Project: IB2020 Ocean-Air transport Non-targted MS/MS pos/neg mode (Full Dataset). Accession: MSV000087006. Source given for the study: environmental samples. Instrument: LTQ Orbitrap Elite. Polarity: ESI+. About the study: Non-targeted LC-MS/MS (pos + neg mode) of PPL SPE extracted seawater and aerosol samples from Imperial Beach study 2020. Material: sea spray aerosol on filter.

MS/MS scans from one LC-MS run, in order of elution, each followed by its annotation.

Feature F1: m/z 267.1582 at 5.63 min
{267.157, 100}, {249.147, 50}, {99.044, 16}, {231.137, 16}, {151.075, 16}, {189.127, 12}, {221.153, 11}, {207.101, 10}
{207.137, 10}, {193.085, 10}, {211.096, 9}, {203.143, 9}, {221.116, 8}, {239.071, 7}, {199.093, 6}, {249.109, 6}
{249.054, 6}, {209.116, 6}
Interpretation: Composition C15H23O4+; not identified further. Estimated probability 1.00.

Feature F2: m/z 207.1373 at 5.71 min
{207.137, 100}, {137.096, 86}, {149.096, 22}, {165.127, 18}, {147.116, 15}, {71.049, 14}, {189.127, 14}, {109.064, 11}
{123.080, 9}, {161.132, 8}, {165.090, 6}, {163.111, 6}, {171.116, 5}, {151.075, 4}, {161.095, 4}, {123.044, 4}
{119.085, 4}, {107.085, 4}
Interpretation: Composition C13H19O2+; not identified further. Estimated probability 0.99.

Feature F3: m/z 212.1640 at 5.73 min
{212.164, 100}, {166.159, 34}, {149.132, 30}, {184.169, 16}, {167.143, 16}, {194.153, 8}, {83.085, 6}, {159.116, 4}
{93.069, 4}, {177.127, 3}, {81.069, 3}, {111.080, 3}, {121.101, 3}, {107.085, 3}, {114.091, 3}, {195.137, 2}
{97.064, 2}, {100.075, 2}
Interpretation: Composition C12H22NO2+; not identified further. Estimated probability 1.00.
